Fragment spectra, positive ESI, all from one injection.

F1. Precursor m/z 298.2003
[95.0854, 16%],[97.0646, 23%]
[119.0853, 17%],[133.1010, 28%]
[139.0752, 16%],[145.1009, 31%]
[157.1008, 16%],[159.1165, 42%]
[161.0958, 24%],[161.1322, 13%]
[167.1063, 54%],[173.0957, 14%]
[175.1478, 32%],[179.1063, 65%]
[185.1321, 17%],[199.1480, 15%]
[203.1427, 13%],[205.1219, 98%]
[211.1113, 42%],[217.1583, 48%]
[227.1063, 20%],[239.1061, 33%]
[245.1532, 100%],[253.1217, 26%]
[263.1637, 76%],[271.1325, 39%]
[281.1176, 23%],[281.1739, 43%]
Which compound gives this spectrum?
Likely formula C16H24O4 ([M+NH4]+, ion C16H28NO4+). Observed at 4.5 min.
Peak assignments: 95.0854 = C7H11+ | 97.0646 = C6H9O+ | 119.0853 = C9H11+ | 133.1010 = C10H13+ | 139.0752 = C8H11O2+ | 145.1009 = C11H13+ | 157.1008 = C12H13+ | 159.1165 = C12H15+ | 161.0958 = C11H13O+ | 161.1322 = C12H17+ | 167.1063 = C10H15O2+ | 175.1478 = C13H19+ | 179.1063 = C11H15O2+ | 185.1321 = C14H17+ | 199.1480 = C15H19+ | 203.1427 = C14H19O+ | 205.1219 = C13H17O2+ | 217.1583 = C15H21O+ | 245.1532 = C16H21O2+ | 263.1637 = C16H23O3+ | 281.1739 = C16H25O4+

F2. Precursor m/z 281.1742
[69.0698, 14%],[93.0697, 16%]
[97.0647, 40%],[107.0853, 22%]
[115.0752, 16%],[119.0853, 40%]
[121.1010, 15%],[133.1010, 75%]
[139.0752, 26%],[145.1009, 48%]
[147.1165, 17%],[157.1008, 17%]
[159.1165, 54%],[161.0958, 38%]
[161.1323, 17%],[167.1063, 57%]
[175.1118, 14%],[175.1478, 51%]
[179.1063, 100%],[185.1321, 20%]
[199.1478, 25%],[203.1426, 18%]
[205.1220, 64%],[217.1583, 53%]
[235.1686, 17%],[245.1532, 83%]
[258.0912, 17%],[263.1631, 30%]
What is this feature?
The ion is C16H25O4+. Possibly an in-source product of F1. Observed at 4.5 min.
Peak assignments: 69.0698 = C5H9+ | 93.0697 = C7H9+ | 97.0647 = C6H9O+ | 107.0853 = C8H11+ | 115.0752 = C6H11O2+ | 119.0853 = C9H11+ | 133.1010 = C10H13+ | 139.0752 = C8H11O2+ | 145.1009 = C11H13+ | 147.1165 = C11H15+ | 159.1165 = C12H15+ | 161.0958 = C11H13O+ | 161.1323 = C12H17+ | 167.1063 = C10H15O2+ | 175.1118 = C12H15O+ | 175.1478 = C13H19+ | 179.1063 = C11H15O2+ | 185.1321 = C14H17+ | 199.1478 = C15H19+ | 203.1426 = C14H19O+ | 205.1220 = C13H17O2+ | 217.1583 = C15H21O+ | 235.1686 = C15H23O2+ | 245.1532 = C16H21O2+ | 263.1631 = C16H23O3+

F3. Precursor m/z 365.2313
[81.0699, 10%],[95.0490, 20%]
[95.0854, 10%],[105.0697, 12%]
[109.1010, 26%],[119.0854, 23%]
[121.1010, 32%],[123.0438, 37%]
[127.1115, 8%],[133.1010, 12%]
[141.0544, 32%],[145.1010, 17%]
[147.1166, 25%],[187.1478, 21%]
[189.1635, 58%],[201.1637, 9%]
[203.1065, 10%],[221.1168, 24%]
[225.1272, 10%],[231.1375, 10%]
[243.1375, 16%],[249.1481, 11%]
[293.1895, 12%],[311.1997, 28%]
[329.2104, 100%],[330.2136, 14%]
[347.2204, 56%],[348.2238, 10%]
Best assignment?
The ion is C21H33O5+. Observed at 4.5 min.
Peak assignments: 81.0699 = C6H9+ | 95.0490 = C6H7O+ | 95.0854 = C7H11+ | 105.0697 = C8H9+ | 109.1010 = C8H13+ | 119.0854 = C9H11+ | 123.0438 = C7H7O2+ | 127.1115 = C8H15O+ | 133.1010 = C10H13+ | 141.0544 = C7H9O3+ | 145.1010 = C11H13+ | 147.1166 = C11H15+ | 187.1478 = C14H19+ | 189.1635 = C14H21+ | 201.1637 = C15H21+ | 203.1065 = C13H15O2+ | 221.1168 = C13H17O3+ | 231.1375 = C15H19O2+ | 249.1481 = C15H21O3+ | 293.1895 = C21H25O+ | 311.1997 = C21H27O2+ | 329.2104 = C21H29O3+ | 347.2204 = C21H31O4+

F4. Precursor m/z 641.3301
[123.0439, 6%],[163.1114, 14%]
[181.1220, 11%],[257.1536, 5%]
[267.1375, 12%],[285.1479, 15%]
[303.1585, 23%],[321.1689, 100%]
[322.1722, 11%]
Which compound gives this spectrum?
The ion is C36H49O10+. Observed at 4.5 min.
Peak assignments: 123.0439 = C7H7O2+ | 163.1114 = C11H15O+ | 181.1220 = C11H17O2+ | 257.1536 = C17H21O2+ | 267.1375 = C18H19O2+ | 285.1479 = C18H21O3+ | 303.1585 = C18H23O4+ | 321.1689 = C18H25O5+

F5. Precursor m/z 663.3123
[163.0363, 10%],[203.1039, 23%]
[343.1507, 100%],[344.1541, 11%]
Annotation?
The ion is C36H48NaO10+. Observed at 4.5 min.
Peak assignments: 163.0363 = C7H8NaO3+ | 203.1039 = C11H16NaO2+ | 343.1507 = C18H24NaO5+

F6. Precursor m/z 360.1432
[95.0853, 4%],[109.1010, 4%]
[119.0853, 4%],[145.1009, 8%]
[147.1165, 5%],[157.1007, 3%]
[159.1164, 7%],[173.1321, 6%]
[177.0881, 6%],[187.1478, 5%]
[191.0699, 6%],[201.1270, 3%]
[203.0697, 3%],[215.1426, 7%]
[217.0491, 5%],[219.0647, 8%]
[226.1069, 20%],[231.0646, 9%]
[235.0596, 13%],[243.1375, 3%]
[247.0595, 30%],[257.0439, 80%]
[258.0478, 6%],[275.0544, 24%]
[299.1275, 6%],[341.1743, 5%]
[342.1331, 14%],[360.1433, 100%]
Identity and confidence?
Likely formula C19H21NO6 ([M+H]+, ion C19H22NO6+). Observed at 4.5 min.
Peak assignments: 95.0853 = C7H11+ | 109.1010 = C8H13+ | 119.0853 = C9H11+ | 145.1009 = C11H13+ | 147.1165 = C11H15+ | 157.1007 = C12H13+ | 159.1164 = C12H15+ | 173.1321 = C13H17+ | 187.1478 = C14H19+ | 191.0699 = C11H11O3+ | 201.1270 = C14H17O+ | 203.0697 = C12H11O3+ | 215.1426 = C15H19O+ | 217.0491 = C12H9O4+ | 219.0647 = C12H11O4+ | 226.1069 = C11H16NO4+ | 231.0646 = C13H11O4+ | 235.0596 = C12H11O5+ | 243.1375 = C16H19O2+ | 247.0595 = C13H11O5+ | 257.0439 = C14H9O5+ | 275.0544 = C14H11O6+ | 299.1275 = C18H19O4+ | 342.1331 = C19H20NO5+ | 360.1433 = C19H22NO6+ (precursor)

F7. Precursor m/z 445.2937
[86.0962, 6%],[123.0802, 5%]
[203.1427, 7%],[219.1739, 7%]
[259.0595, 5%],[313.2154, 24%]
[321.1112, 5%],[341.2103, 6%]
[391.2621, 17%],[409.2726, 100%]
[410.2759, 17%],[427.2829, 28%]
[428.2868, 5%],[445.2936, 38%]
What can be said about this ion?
The ion is C27H41O5+. Observed at 4.6 min.
Peak assignments: 123.0802 = C8H11O+ | 203.1427 = C14H19O+ | 219.1739 = C15H23O+ | 313.2154 = C21H29O2+ | 341.2103 = C22H29O3+ | 391.2621 = C27H35O2+ | 409.2726 = C27H37O3+ | 427.2829 = C27H39O4+ | 445.2936 = C27H41O5+ (precursor)

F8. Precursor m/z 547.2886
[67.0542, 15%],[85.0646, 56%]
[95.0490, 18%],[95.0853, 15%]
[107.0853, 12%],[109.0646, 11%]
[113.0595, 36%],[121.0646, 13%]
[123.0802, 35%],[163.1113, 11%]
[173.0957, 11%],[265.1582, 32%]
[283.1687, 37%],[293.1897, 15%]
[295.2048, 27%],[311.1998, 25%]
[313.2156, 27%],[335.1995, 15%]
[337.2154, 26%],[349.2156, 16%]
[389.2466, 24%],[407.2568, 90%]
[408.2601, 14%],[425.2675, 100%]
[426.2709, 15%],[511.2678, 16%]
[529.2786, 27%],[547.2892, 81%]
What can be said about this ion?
Ion formula probably C30H43O9+. Observed at 4.6 min.
Peak assignments: 67.0542 = C5H7+ | 85.0646 = C5H9O+ | 95.0490 = C6H7O+ | 95.0853 = C7H11+ | 107.0853 = C8H11+ | 109.0646 = C7H9O+ | 113.0595 = C6H9O2+ | 121.0646 = C8H9O+ | 123.0802 = C8H11O+ | 163.1113 = C11H15O+ | 173.0957 = C12H13O+ | 265.1582 = C19H21O+ | 283.1687 = C19H23O2+ | 293.1897 = C21H25O+ | 295.2048 = C21H27O+ | 311.1998 = C21H27O2+ | 313.2156 = C21H29O2+ | 335.1995 = C23H27O2+ | 337.2154 = C23H29O2+ | 349.2156 = C24H29O2+ | 389.2466 = C27H33O2+ | 407.2568 = C27H35O3+ | 425.2675 = C27H37O4+ | 511.2678 = C30H39O7+ | 529.2786 = C30H41O8+ | 547.2892 = C30H43O9+ (precursor)

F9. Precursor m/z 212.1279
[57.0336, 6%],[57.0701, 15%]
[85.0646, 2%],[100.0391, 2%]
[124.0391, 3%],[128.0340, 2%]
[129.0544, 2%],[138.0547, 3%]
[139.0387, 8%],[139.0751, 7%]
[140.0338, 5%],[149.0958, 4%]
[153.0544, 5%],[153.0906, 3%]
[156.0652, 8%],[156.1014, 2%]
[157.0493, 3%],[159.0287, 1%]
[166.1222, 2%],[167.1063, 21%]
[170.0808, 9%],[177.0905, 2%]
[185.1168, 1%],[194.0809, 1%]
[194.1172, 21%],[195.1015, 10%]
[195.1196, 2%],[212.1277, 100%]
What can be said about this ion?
Likely formula C11H17NO3 ([M+H]+, ion C11H18NO3+). Observed at 4.6 min.
Peak assignments: 57.0336 = C3H5O+ | 57.0701 = C4H9+ | 85.0646 = C5H9O+ | 100.0391 = C4H6NO2+ | 124.0391 = C6H6NO2+ | 128.0340 = C5H6NO3+ | 129.0544 = C6H9O3+ | 138.0547 = C7H8NO2+ | 139.0387 = C7H7O3+ | 139.0751 = C8H11O2+ | 140.0338 = C6H6NO3+ | 149.0958 = C10H13O+ | 153.0544 = C8H9O3+ | 153.0906 = C9H13O2+ | 156.0652 = C7H10NO3+ | 156.1014 = C8H14NO2+ | 166.1222 = C10H16NO+ | 167.1063 = C10H15O2+ | 170.0808 = C8H12NO3+ | 177.0905 = C11H13O2+ | 185.1168 = C10H17O3+ | 194.1172 = C11H16NO2+ | 195.1015 = C11H15O3+ | 212.1277 = C11H18NO3+ (precursor)

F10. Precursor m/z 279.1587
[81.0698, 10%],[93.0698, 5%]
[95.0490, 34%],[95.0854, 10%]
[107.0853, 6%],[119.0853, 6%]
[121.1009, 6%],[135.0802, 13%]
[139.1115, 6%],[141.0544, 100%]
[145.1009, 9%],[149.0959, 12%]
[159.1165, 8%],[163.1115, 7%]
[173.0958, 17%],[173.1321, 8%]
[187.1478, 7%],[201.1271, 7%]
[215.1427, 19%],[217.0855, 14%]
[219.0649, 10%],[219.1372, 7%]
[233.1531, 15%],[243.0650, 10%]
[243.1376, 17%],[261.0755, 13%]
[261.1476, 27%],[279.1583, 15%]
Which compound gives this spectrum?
The ion is C16H23O4+. Observed at 4.6 min.
Peak assignments: 81.0698 = C6H9+ | 93.0698 = C7H9+ | 95.0490 = C6H7O+ | 95.0854 = C7H11+ | 107.0853 = C8H11+ | 119.0853 = C9H11+ | 135.0802 = C9H11O+ | 139.1115 = C9H15O+ | 141.0544 = C7H9O3+ | 145.1009 = C11H13+ | 149.0959 = C10H13O+ | 159.1165 = C12H15+ | 163.1115 = C11H15O+ | 173.0958 = C12H13O+ | 173.1321 = C13H17+ | 187.1478 = C14H19+ | 201.1271 = C14H17O+ | 215.1427 = C15H19O+ | 217.0855 = C13H13O3+ | 219.1372 = C14H19O2+ | 233.1531 = C15H21O2+ | 243.1376 = C16H19O2+ | 261.1476 = C16H21O3+ | 279.1583 = C16H23O4+ (precursor)

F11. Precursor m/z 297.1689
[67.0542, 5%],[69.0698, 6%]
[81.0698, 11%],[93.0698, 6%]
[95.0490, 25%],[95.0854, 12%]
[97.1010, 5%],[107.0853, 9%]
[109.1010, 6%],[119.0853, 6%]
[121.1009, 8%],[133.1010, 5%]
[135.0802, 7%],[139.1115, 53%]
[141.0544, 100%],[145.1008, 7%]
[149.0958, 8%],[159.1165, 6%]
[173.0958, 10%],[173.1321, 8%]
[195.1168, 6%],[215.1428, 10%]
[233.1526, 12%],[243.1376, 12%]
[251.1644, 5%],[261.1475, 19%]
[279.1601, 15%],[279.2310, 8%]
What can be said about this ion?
The ion is C16H25O5+. Observed at 4.6 min.
Peak assignments: 67.0542 = C5H7+ | 69.0698 = C5H9+ | 81.0698 = C6H9+ | 93.0698 = C7H9+ | 95.0490 = C6H7O+ | 95.0854 = C7H11+ | 97.1010 = C7H13+ | 107.0853 = C8H11+ | 109.1010 = C8H13+ | 119.0853 = C9H11+ | 133.1010 = C10H13+ | 135.0802 = C9H11O+ | 139.1115 = C9H15O+ | 141.0544 = C7H9O3+ | 145.1008 = C11H13+ | 149.0958 = C10H13O+ | 159.1165 = C12H15+ | 173.1321 = C13H17+ | 195.1168 = C15H15+ | 215.1428 = C15H19O+ | 233.1526 = C15H21O2+ | 243.1376 = C16H19O2+ | 251.1644 = C15H23O3+ | 261.1475 = C16H21O3+

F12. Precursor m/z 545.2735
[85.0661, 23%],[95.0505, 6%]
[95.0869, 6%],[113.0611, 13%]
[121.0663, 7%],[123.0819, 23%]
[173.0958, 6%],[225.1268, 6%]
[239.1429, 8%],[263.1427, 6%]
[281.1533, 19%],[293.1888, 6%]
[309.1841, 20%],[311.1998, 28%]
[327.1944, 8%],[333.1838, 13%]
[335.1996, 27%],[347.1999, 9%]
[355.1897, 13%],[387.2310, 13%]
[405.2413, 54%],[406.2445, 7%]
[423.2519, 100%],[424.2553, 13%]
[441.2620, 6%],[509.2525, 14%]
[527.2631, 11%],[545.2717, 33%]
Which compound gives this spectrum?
The ion is C30H41O9+. Observed at 4.6 min.
Peak assignments: 173.0958 = C12H13O+ | 225.1268 = C16H17O+ | 239.1429 = C17H19O+ | 263.1427 = C19H19O+ | 281.1533 = C19H21O2+ | 293.1888 = C21H25O+ | 309.1841 = C21H25O2+ | 311.1998 = C21H27O2+ | 327.1944 = C21H27O3+ | 333.1838 = C23H25O2+ | 335.1996 = C23H27O2+ | 347.1999 = C24H27O2+ | 355.1897 = C22H27O4+ | 387.2310 = C27H31O2+ | 405.2413 = C27H33O3+ | 423.2519 = C27H35O4+ | 441.2620 = C27H37O5+ | 509.2525 = C30H37O7+ | 527.2631 = C30H39O8+ | 545.2717 = C30H41O9+ (precursor)

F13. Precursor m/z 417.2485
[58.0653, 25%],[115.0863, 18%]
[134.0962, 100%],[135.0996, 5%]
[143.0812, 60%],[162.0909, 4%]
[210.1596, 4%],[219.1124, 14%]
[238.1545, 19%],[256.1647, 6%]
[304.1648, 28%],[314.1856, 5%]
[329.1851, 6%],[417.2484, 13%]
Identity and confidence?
Likely formula C22H32N4O4 ([M+H]+, ion C22H33N4O4+). Class: Carboxylic acids and derivatives. Observed at 4.6 min.
Candidates for C22H32N4O4 [M+H]+, with the chance of each: 14% CC(C)CC1N=C(O)C(C)N(C)C(=O)CN=C(O)C(Cc2ccccc2)N(C)C1=O | 3% CC(C)CC1NC(=O)C(Cc2ccccc2)N(C)C(=O)CNC(=O)C(C)N(C)C1=O (in silico) | 83% other
Peak assignments: 58.0653 = C3H8N+ | 115.0863 = C5H11N2O+ | 134.0962 = C9H12N+ | 143.0812 = C6H11N2O2+ | 162.0909 = C10H12NO+ | 210.1596 = C11H20N3O+ | 219.1124 = C12H15N2O2+ | 238.1545 = C12H20N3O2+ | 256.1647 = C12H22N3O3+ | 304.1648 = C16H22N3O3+ | 314.1856 = C18H24N3O2+ | 329.1851 = C19H25N2O3+ | 417.2484 = C22H33N4O4+ (precursor)

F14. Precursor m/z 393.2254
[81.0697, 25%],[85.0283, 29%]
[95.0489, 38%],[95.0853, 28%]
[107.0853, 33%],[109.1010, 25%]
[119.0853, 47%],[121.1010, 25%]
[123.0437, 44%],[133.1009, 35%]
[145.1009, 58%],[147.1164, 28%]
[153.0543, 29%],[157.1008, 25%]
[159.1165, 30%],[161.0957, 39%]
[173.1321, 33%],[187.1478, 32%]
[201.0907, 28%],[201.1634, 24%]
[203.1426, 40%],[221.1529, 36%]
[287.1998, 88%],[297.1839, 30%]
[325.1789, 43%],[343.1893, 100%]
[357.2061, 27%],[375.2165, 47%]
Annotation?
The ion is C22H33O6+. Observed at 4.6 min.
Peak assignments: 81.0697 = C6H9+ | 85.0283 = C4H5O2+ | 95.0489 = C6H7O+ | 95.0853 = C7H11+ | 107.0853 = C8H11+ | 109.1010 = C8H13+ | 119.0853 = C9H11+ | 123.0437 = C7H7O2+ | 133.1009 = C10H13+ | 145.1009 = C11H13+ | 147.1164 = C11H15+ | 153.0543 = C8H9O3+ | 157.1008 = C12H13+ | 159.1165 = C12H15+ | 161.0957 = C11H13O+ | 173.1321 = C13H17+ | 187.1478 = C14H19+ | 201.0907 = C13H13O2+ | 201.1634 = C15H21+ | 203.1426 = C14H19O+ | 221.1529 = C14H21O2+ | 287.1998 = C19H27O2+ | 297.1839 = C20H25O2+ | 325.1789 = C21H25O3+ | 343.1893 = C21H27O4+ | 357.2061 = C22H29O4+ | 375.2165 = C22H31O5+

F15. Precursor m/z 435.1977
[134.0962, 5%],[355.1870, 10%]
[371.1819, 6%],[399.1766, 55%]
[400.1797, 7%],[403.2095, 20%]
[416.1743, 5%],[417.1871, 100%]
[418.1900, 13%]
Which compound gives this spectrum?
Likely formula C21H32O8 ([M+Na]+, ion C21H32NaO8+). Observed at 4.7 min.
Peak assignments: 355.1870 = C20H28NaO4+ | 371.1819 = C20H28NaO5+ | 417.1871 = C21H30NaO7+

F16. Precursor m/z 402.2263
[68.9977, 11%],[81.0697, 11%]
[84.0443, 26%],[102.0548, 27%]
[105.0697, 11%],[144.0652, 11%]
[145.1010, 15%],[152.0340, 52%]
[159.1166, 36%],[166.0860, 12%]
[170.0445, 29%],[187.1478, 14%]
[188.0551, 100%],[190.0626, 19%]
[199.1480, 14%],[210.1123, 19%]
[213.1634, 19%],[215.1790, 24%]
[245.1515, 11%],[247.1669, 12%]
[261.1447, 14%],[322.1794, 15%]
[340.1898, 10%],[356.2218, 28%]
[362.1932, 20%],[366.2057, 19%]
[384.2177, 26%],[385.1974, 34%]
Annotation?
The ion is C23H32NO5+. Observed at 4.7 min.
Peak assignments: 68.9977 = C3HO2+ | 81.0697 = C6H9+ | 84.0443 = C4H6NO+ | 102.0548 = C4H8NO2+ | 105.0697 = C8H9+ | 144.0652 = C6H10NO3+ | 145.1010 = C11H13+ | 152.0340 = C7H6NO3+ | 159.1166 = C12H15+ | 166.0860 = C9H12NO2+ | 170.0445 = C7H8NO4+ | 187.1478 = C14H19+ | 188.0551 = C7H10NO5+ | 190.0626 = C11H10O3+• | 199.1480 = C15H19+ | 210.1123 = C11H16NO3+ | 213.1634 = C16H21+ | 215.1790 = C16H23+ | 322.1794 = C21H24NO2+ | 340.1898 = C21H26NO3+ | 356.2218 = C22H30NO3+ | 366.2057 = C23H28NO3+

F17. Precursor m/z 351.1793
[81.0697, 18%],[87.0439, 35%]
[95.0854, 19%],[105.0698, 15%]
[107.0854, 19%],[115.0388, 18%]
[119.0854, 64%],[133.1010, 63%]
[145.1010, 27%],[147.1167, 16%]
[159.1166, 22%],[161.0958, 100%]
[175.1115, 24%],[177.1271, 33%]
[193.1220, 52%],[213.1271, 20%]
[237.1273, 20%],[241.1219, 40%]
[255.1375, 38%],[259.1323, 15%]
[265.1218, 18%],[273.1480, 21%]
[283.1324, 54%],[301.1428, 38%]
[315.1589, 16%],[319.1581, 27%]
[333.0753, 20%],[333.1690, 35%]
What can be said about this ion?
The ion is C19H27O6+. Observed at 4.7 min.
Peak assignments: 81.0697 = C6H9+ | 87.0439 = C4H7O2+ | 95.0854 = C7H11+ | 105.0698 = C8H9+ | 107.0854 = C8H11+ | 115.0388 = C5H7O3+ | 119.0854 = C9H11+ | 133.1010 = C10H13+ | 145.1010 = C11H13+ | 147.1167 = C11H15+ | 159.1166 = C12H15+ | 161.0958 = C11H13O+ | 175.1115 = C12H15O+ | 177.1271 = C12H17O+ | 193.1220 = C12H17O2+ | 213.1271 = C15H17O+ | 237.1273 = C17H17O+ | 241.1219 = C16H17O2+ | 255.1375 = C17H19O2+ | 259.1323 = C16H19O3+ | 265.1218 = C18H17O2+ | 273.1480 = C17H21O3+ | 283.1324 = C18H19O3+ | 301.1428 = C18H21O4+ | 315.1589 = C19H23O4+ | 333.1690 = C19H25O5+

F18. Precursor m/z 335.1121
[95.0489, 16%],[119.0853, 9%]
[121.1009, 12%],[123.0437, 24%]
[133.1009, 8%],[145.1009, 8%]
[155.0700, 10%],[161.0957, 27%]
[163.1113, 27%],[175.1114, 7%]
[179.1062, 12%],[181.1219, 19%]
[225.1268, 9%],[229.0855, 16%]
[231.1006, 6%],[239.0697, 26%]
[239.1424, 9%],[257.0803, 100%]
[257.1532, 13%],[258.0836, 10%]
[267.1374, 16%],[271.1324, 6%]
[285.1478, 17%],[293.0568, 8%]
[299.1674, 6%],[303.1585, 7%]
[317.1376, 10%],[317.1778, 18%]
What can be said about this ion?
Likely formula C17H18O7 ([M+H]+, ion C17H19O7+). Observed at 4.7 min.
Peak assignments: 95.0489 = C6H7O+ | 119.0853 = C9H11+ | 123.0437 = C7H7O2+ | 133.1009 = C10H13+ | 145.1009 = C11H13+ | 155.0700 = C8H11O3+ | 161.0957 = C11H13O+ | 163.1113 = C11H15O+ | 175.1114 = C12H15O+ | 179.1062 = C11H15O2+ | 229.0855 = C14H13O3+ | 231.1006 = C14H15O3+ | 239.0697 = C15H11O3+ | 257.0803 = C15H13O4+

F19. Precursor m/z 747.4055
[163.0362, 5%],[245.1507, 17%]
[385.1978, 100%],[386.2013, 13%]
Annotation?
The ion is C42H60NaO10+. Observed at 4.8 min.
Peak assignments: 163.0362 = C7H8NaO3+ | 245.1507 = C14H22NaO2+ | 385.1978 = C21H30NaO5+

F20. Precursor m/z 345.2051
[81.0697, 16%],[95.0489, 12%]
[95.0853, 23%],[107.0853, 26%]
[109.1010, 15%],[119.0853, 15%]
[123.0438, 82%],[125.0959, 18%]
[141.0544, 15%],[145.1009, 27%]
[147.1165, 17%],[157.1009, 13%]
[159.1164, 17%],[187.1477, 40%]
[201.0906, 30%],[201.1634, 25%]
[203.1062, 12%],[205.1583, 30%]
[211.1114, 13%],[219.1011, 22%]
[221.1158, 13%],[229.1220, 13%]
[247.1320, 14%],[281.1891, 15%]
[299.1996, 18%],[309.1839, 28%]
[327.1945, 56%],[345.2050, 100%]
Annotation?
The ion is C21H29O4+. Observed at 4.8 min.
Peak assignments: 81.0697 = C6H9+ | 95.0489 = C6H7O+ | 95.0853 = C7H11+ | 107.0853 = C8H11+ | 109.1010 = C8H13+ | 119.0853 = C9H11+ | 123.0438 = C7H7O2+ | 125.0959 = C8H13O+ | 141.0544 = C7H9O3+ | 145.1009 = C11H13+ | 147.1165 = C11H15+ | 157.1009 = C12H13+ | 159.1164 = C12H15+ | 187.1477 = C14H19+ | 201.0906 = C13H13O2+ | 201.1634 = C15H21+ | 203.1062 = C13H15O2+ | 205.1583 = C14H21O+ | 211.1114 = C15H15O+ | 219.1011 = C13H15O3+ | 221.1158 = C13H17O3+ | 229.1220 = C15H17O2+ | 247.1320 = C15H19O3+ | 281.1891 = C20H25O+ | 299.1996 = C20H27O2+ | 309.1839 = C21H25O2+ | 327.1945 = C21H27O3+ | 345.2050 = C21H29O4+ (precursor)

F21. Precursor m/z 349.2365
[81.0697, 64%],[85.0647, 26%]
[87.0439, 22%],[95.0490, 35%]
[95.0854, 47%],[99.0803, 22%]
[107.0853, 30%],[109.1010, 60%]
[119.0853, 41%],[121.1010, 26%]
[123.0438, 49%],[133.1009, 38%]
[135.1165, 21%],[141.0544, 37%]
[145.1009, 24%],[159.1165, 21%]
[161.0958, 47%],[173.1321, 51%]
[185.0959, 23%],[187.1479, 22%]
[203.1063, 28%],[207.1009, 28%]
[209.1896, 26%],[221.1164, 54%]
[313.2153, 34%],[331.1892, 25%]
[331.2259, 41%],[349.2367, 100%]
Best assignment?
Likely formula C21H32O4 ([M+H]+, ion C21H33O4+). Observed at 4.8 min.
Peak assignments: 81.0697 = C6H9+ | 85.0647 = C5H9O+ | 87.0439 = C4H7O2+ | 95.0490 = C6H7O+ | 95.0854 = C7H11+ | 99.0803 = C6H11O+ | 107.0853 = C8H11+ | 109.1010 = C8H13+ | 119.0853 = C9H11+ | 123.0438 = C7H7O2+ | 133.1009 = C10H13+ | 135.1165 = C10H15+ | 141.0544 = C7H9O3+ | 145.1009 = C11H13+ | 159.1165 = C12H15+ | 161.0958 = C11H13O+ | 173.1321 = C13H17+ | 185.0959 = C13H13O+ | 187.1479 = C14H19+ | 203.1063 = C13H15O2+ | 207.1009 = C12H15O3+ | 209.1896 = C14H25O+ | 221.1164 = C13H17O3+ | 313.2153 = C21H29O2+ | 331.2259 = C21H31O3+ | 349.2367 = C21H33O4+ (precursor)

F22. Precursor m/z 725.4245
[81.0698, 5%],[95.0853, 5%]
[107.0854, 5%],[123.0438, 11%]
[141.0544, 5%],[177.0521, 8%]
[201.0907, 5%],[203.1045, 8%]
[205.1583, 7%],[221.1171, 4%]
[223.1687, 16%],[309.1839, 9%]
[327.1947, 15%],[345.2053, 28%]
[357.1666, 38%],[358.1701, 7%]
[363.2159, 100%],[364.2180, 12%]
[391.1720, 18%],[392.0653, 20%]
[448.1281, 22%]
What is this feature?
The ion is C42H61O10+. Observed at 4.8 min.
Peak assignments: 81.0698 = C6H9+ | 95.0853 = C7H11+ | 107.0854 = C8H11+ | 123.0438 = C7H7O2+ | 141.0544 = C7H9O3+ | 201.0907 = C13H13O2+ | 205.1583 = C14H21O+ | 221.1171 = C13H17O3+ | 223.1687 = C14H23O2+ | 309.1839 = C21H25O2+ | 327.1947 = C21H27O3+ | 345.2053 = C21H29O4+ | 363.2159 = C21H31O5+

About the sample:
Organism or sample type: Alternaria
Mass spectrometer: Q Exactive
Preparation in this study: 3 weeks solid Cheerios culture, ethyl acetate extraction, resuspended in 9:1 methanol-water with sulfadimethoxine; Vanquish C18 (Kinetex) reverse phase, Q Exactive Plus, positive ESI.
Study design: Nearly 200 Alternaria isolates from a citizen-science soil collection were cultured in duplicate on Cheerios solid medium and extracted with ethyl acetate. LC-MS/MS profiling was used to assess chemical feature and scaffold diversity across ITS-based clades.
Material: fungal culture extract
Extract: ethyl acetate
Method: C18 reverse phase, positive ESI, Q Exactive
Time: 3 weeks
Project: Chemical and Genetic Fungal Diversity
Tags: LCMS, ALTERNARIA
